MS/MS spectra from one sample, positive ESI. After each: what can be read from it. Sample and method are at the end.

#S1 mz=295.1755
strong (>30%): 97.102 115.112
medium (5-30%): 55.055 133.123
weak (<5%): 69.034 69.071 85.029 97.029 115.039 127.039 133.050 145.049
Likely formula C13H26O7 ([M+H]+, ion C13H27O7+). Retention 6.1 min.
Peaks: 133.123 C7H17O2+; 133.050 C5H9O4+; 115.112 C7H15O+; 115.039 C5H7O3+; 97.102 C7H13+; 85.029 C4H5O2+; 55.055 C4H7+

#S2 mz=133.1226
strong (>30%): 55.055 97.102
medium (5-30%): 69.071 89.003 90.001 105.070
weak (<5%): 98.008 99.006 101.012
Likely formula C7H16O2 ([M+H]+, ion C7H17O2+). Retention 6.1 min.
Peaks: 97.102 C7H13+ (2 H2O lost); 69.071 C5H9+ (C2H8O2 lost); 55.055 C4H7+ (C3H10O2 lost)

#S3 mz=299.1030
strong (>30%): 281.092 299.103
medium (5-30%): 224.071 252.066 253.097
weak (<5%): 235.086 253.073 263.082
Likely formula C16H14N2O4 ([M+H]+, ion C16H15N2O4+). Retention 6.1 min.
Structure candidates for C16H14N2O4 [M+H]+, most likely first: amlexanox, CC(C)c1ccc2oc3nc(N)c(C(=O)O)cc3c(=O)c2c1: 0.30; Nybomycin, Cc1cc(=O)n2c3c(c4c(cc13)c(CO)cc(=O)n4C)OC2: 0.06; 1,4-bis(hydroxymethylamino)anthracene-9,10-dione, O=C1c2ccccc2C(=O)c2c(NCO)ccc(NCO)c21: 0.04; something else: 0.60
Peaks: 299.103 C16H15N2O4+ (precursor); 281.092 C16H13N2O3+ (H2O lost); 253.097 C15H13N2O2+ (CH2O2 lost); 252.066 C15H10NO3+ (CH5NO lost); 224.071 C14H10NO2+ (C2H5NO2 lost)

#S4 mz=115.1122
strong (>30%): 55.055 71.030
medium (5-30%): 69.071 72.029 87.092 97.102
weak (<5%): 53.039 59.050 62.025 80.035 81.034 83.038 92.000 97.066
Likely formula C7H14O ([M+H]+, ion C7H15O+). Retention 6.1 min.
Structure candidates for C7H14O [M+H]+, most likely first: 4-Hepten-1-ol, CCC=CCCCO: 0.07; heptan-2-one, CCCCCC(C)=O: 0.07; 4-methylcyclohexan-1-ol, CC1CCC(O)CC1: 0.03; something else: 0.83
Peaks: 97.102 C7H13+ (H2O lost); 69.071 C5H9+ (C2H6O lost); 55.055 C4H7+ (C3H8O lost)

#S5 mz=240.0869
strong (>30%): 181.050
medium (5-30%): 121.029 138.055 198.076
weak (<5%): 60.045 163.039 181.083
Best ion formula, uncertain: C11H14NO5+. Retention 6.1 min.
Peaks: 198.076 C9H12NO4+ (C2H2O lost); 181.050 C9H9O4+ (C2H5NO lost); 138.055 C7H8NO2+; 121.029 C7H5O2+

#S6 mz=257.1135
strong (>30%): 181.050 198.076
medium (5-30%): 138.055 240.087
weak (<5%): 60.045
Ion formula C11H17N2O5+; adduct and structure open. Retention 6.1 min.
Peaks: 240.087 C11H14NO5+ (NH3 lost); 198.076 C9H12NO4+ (C2H5NO lost); 181.050 C9H9O4+ (C2H8N2O lost); 138.055 C7H8NO2+

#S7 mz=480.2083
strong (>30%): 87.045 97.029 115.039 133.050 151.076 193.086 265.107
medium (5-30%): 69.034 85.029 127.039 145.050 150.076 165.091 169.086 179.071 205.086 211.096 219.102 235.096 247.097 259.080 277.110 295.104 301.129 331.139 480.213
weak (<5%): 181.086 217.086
Ion formula C20H34NO12+; adduct and structure open. Retention 6.2 min.
Peaks: 480.213 C20H34NO12+ (precursor); 331.139 C15H23O8+; 301.129 C14H21O7+; 295.104 C11H19O9+; 247.097 C14H15O4+; 235.096 C13H15O4+; 219.102 C13H15O3+; 217.086 C13H13O3+; 211.096 C11H15O4+; 205.086 C12H13O3+; 193.086 C11H13O3+; 179.071 C10H11O3+; 169.086 C9H13O3+; 165.091 C10H13O2+; 151.076 C9H11O2+; 150.076 C5H12NO4+; 145.050 C6H9O4+; 133.050 C5H9O4+; 127.039 C6H7O3+; 115.039 C5H7O3+; 97.029 C5H5O2+; 87.045 C4H7O2+; 85.029 C4H5O2+; 69.034 C4H5O+

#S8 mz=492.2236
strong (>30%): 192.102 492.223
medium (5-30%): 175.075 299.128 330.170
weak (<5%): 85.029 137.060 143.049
Ion formula C25H34NO9+; adduct and structure open. Retention 6.2 min.
Peaks: 492.223 C25H34NO9+ (precursor); 330.170 C19H24NO4+; 299.128 C18H19O4+; 192.102 C11H14NO2+; 175.075 C11H11O2+; 137.060 C8H9O2+

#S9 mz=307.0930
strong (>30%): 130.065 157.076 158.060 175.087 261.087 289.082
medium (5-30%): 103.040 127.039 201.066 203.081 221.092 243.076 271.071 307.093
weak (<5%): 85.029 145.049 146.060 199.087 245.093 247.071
Likely formula C14H14N2O6 ([M+H]+, ion C14H15N2O6+). Retention 6.4 min.
Peaks: 307.093 C14H15N2O6+ (precursor); 289.082 C14H13N2O5+ (H2O lost); 261.087 C13H13N2O4+ (CH2O2 lost); 247.071 C12H11N2O4+ (C2H4O2 lost); 245.093 C13H13N2O3+ (CH2O3 lost); 243.076 C13H11N2O3+ (CH2O2 + H2O lost); 221.092 C11H13N2O3+ (C3H2O3 lost); 203.081 C11H11N2O2+; 201.066 C11H9N2O2+; 199.087 C12H11N2O+; 175.087 C10H11N2O+; 158.060 C10H8NO+; 157.076 C10H9N2+; 146.060 C9H8NO+; 130.065 C9H8N+; 127.039 C6H7O3+; 103.040 C4H7O3+; 85.029 C4H5O2+

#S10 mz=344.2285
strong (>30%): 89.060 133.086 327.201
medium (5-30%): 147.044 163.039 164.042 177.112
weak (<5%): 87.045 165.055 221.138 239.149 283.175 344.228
heptaethylene glycol, OCCOCCOCCOCCOCCOCCOCCO; C14H30O8, [M+NH4]+. No standard was run. Retention 6.4 min.
Structure candidates for C14H30O8 [M+NH4]+, most likely first: heptaethylene glycol, OCCOCCOCCOCCOCCOCCOCCO: 0.94; something else: 0.06
Peaks: 344.228 C14H34NO8+ (precursor); 327.201 C14H31O8+ (NH3 lost); 177.112 C8H17O4+; 147.044 C9H7O2+; 133.086 C6H13O3+; 89.060 C4H9O2+

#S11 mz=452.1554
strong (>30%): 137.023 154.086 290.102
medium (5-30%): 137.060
Likely formula C21H25NO10 ([M+H]+, ion C21H26NO10+). Retention 6.4 min.
Peaks: 290.102 C15H16NO5+; 154.086 C8H12NO2+; 137.060 C8H9O2+; 137.023 C7H5O3+

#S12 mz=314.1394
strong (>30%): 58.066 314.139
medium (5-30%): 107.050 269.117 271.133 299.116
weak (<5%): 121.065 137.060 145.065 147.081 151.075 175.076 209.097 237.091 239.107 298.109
Ion formula C18H20NO4+; adduct and structure open. Retention 6.4 min.
Peaks: 314.139 C18H20NO4+ (precursor); 299.116 C17H17NO4+•; 298.109 C17H16NO4+ (CH4 lost); 271.133 C17H19O3+ (HNCO lost); 269.117 C17H17O3+ (CH3NO lost); 237.091 C16H13O2+ (C2H7NO2 lost); 209.097 C15H13O+; 175.076 C11H11O2+; 151.075 C9H11O2+; 145.065 C10H9O+; 137.060 C8H9O2+; 121.065 C8H9O+; 107.050 C7H7O+; 58.066 C3H8N+

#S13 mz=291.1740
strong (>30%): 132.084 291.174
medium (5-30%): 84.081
Likely formula C13H26N2O3S ([M+H]+, ion C13H27N2O3S+). Retention 6.5 min.
Peaks: 291.174 C13H27N2O3S+ (precursor); 132.084 C6H14NS+; 84.081 C5H10N+

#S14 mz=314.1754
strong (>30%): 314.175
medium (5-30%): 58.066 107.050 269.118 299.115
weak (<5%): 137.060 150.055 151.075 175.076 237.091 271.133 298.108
Likely formula C19H24NO3 ([M]+, ion C19H24NO3+). Retention 6.5 min.
Structure candidates for C19H24NO3 [M]+, most likely first: Oblongine, COc1ccc2c(c1O)C(Cc1ccc(O)cc1)[N+](C)(C)CC2: 0.08; Lotusine, COc1cc2c(cc1O)CC[N+](C)(C)C2Cc1ccc(O)cc1: 0.08; something else: 0.84
Peaks: 314.175 C19H24NO3+ (precursor); 271.133 C17H19O3+ (C2H5N lost); 269.118 C17H17O3+ (C2H7N lost); 237.091 C16H13O2+ (C3H11NO lost); 175.076 C11H11O2+; 151.075 C9H11O2+; 150.055 C8H8NO2+; 137.060 C8H9O2+; 107.050 C7H7O+; 58.066 C3H8N+

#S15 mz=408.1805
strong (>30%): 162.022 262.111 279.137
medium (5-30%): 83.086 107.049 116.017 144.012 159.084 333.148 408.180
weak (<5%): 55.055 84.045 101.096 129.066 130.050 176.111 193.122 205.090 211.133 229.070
Likely formula C16H29N3O7S ([M+H]+, ion C16H30N3O7S+). Retention 6.5 min.
Structure candidates for C16H29N3O7S [M+H]+, most likely first: CCCC(CCO)SCC(NC(=O)CCC(N)C(=O)O)C(=O)NCC(=O)O: 0.30; something else: 0.70
Peaks: 408.180 C16H30N3O7S+ (precursor); 279.137 C11H23N2O4S+; 262.111 C11H20NO4S+; 162.022 C5H8NO3S+; 159.084 C8H15OS+; 144.012 C5H6NO2S+; 116.017 C4H6NOS+; 107.049 C7H7O+; 83.086 C6H11+

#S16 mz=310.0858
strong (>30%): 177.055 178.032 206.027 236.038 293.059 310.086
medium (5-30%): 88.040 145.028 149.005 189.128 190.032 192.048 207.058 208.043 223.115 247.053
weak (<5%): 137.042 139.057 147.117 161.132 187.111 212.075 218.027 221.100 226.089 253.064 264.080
Likely formula C13H15N3O4S ([M+H]+, ion C13H16N3O4S+). Retention 6.5 min.
Structure candidates for C13H15N3O4S [M+H]+, most likely first: NC(Cc1cc(O)c2c(c1)SC=CN2)C(=O)NCC(=O)O (in silico): 0.07; NC(C1=NC(C(=O)NCC(=O)O)CS1)c1ccc(O)cc1 (in silico): 0.03; something else: 0.90
Peaks: 310.086 C13H16N3O4S+ (precursor); 293.059 C13H13N2O4S+ (NH3 lost); 264.080 C12H14N3O2S+ (CH2O2 lost); 253.064 C11H13N2O3S+ (C2H3NO lost); 236.038 C11H10NO3S+ (C2H6N2O lost); 208.043 C10H10NO2S+; 207.058 C10H11N2OS+; 206.027 C10H8NO2S+; 192.048 C10H10NOS+; 190.032 C10H8NOS+; 178.032 C9H8NOS+; 177.055 C10H9O3+; 149.005 C8H5OS+; 145.028 C9H5O2+; 88.040 C3H6NO2+

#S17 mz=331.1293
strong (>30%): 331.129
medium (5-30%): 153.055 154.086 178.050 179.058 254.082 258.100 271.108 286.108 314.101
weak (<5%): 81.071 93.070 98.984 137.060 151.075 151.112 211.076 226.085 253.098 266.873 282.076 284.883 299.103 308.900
Best ion formula, uncertain: C17H19N2O5+. Retention 6.5 min.
Structure candidates for C17H18N2O5 [M+H]+, most likely first: Penipyridone E, CC(=O)OC(c1ccccc1)c1cc(=O)c(C(N)=O)cn1CCO: 0.11; something else: 0.89
Peaks: 331.129 C17H19N2O5+ (precursor); 299.103 C16H15N2O4+ (CH4O lost); 286.108 C16H16NO4+ (CH3NO lost); 282.076 C16H12NO4+ (CH7NO lost); 271.108 C15H15N2O3+ (C2H4O2 lost); 258.100 C14H14N2O3+•; 254.082 C15H12NO3+ (C2H7NO2 lost); 211.076 C14H11O2+; 179.058 C9H9NO3+•; 178.050 C9H8NO3+; 154.086 C8H12NO2+; 153.055 C8H9O3+; 151.112 C10H15O+; 137.060 C8H9O2+; 93.070 C7H9+

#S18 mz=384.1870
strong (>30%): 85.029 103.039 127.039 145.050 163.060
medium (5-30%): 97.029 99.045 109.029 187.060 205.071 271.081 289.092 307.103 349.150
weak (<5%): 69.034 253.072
Likely formula C15H26O10 ([M+NH4]+, ion C15H30NO10+). Retention 6.6 min.
Structure candidates for C15H26O10 [M+NH4]+, most likely first: CC(C)OC1OC(COC(=O)CC(C)(O)CC(=O)O)C(O)C(O)C1O: 0.11; CC(C)OC1OC(CO)C(OC(=O)CC(C)(O)CC(=O)O)C(O)C1O: 0.11; something else: 0.78
Peaks: 349.150 C15H25O9+ (H2O + NH3 lost); 307.103 C12H19O9+ (C3H11NO lost); 289.092 C12H17O8+ (C3H13NO2 lost); 271.081 C12H15O7+; 205.071 C8H13O6+; 187.060 C8H11O5+; 163.060 C6H11O5+; 145.050 C6H9O4+; 127.039 C6H7O3+; 109.029 C6H5O2+; 103.039 C4H7O3+; 99.045 C5H7O2+; 97.029 C5H5O2+; 85.029 C4H5O2+

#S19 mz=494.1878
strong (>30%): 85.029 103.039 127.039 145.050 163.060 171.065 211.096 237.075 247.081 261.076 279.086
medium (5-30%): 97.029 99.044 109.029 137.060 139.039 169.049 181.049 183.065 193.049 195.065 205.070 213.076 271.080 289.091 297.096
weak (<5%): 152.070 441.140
Likely formula C20H28O13 ([M+NH4]+, ion C20H32NO13+). Retention 6.6 min.
Peaks: 441.140 C20H25O11+ (2 H2O + NH3 lost); 297.096 C14H17O7+; 261.076 C14H13O5+; 247.081 C10H15O7+; 237.075 C12H13O5+; 213.076 C10H13O5+; 205.070 C8H13O6+; 193.049 C10H9O4+; 183.065 C9H11O4+; 181.049 C9H9O4+; 171.065 C8H11O4+; 169.049 C8H9O4+; 163.060 C6H11O5+; 152.070 C8H10NO2+; 145.050 C6H9O4+; 139.039 C7H7O3+; 137.060 C8H9O2+; 127.039 C6H7O3+; 109.029 C6H5O2+; 103.039 C4H7O3+; 99.044 C5H7O2+; 97.029 C5H5O2+; 85.029 C4H5O2+

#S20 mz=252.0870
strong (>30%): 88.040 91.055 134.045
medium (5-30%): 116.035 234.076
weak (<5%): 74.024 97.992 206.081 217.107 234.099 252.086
[M+H]+, C12H13NO5, O=C(O)CC(NC(=O)Cc1ccccc1)C(=O)O, Phenylacetylaspartic acid [level 2]. Retention 6.6 min.
Peaks: 252.086 C12H14NO5+ (precursor); 234.076 C12H12NO4+ (H2O lost); 206.081 C11H12NO3+ (CH2O2 lost); 134.045 C4H8NO4+; 116.035 C4H6NO3+; 91.055 C7H7+ benzyl/tropylium; 88.040 C3H6NO2+; 74.024 C2H4NO2+

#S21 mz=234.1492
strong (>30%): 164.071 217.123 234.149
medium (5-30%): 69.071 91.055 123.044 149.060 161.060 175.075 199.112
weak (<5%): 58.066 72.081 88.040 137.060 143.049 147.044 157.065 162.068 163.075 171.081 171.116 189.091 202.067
Ion formula C14H20NO2+; adduct and structure open. Retention 6.7 min.
Peaks: 234.149 C14H20NO2+ (precursor); 217.123 C14H17O2+ (NH3 lost); 199.112 C14H15O+ (H2O + NH3 lost); 189.091 C12H13O2+ (C2H7N lost); 175.075 C11H11O2+ (C3H9N lost); 171.116 C13H15+ (CH5NO2 lost); 164.071 C9H10NO2+ (C5H10 lost); 161.060 C10H9O2+ (C4H11N lost); 149.060 C9H9O2+ (C5H11N lost); 147.044 C9H7O2+ (C5H13N lost); 123.044 C7H7O2+; 91.055 C7H7+; 88.040 C3H6NO2+; 69.071 C5H9+

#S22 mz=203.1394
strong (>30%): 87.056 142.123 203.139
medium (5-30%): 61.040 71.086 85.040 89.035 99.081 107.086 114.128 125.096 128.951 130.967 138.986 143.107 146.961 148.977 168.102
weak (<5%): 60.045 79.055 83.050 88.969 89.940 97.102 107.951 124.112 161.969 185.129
Ion formula C9H19N2O3+; adduct and structure open. Retention 6.7 min.
Peaks: 203.139 C9H19N2O3+ (precursor); 185.129 C9H17N2O2+ (H2O lost); 168.102 C9H14NO2+ (H2O + NH3 lost); 143.107 C8H15O2+ (CH4N2O lost); 142.123 C8H16NO+ (CH3NO2 lost); 125.096 C8H13O+ (CH6N2O2 lost); 124.112 C8H14N+ (CH5NO3 lost); 114.128 C7H16N+ (C2H3NO3 lost); 107.086 C8H11+ (CH8N2O3 lost); 99.081 C6H11O+; 97.102 C7H13+; 89.035 C2H5N2O2+; 87.056 C3H7N2O+; 85.040 C3H5N2O+; 83.050 C5H7O+; 79.055 C6H7+; 71.086 C5H11+; 60.045 C2H6NO+

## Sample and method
Organism or sample type: Piper nigrum
Acquired on: Q Exactive
Material: leaf
Data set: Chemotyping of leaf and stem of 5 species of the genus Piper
Tags: piper
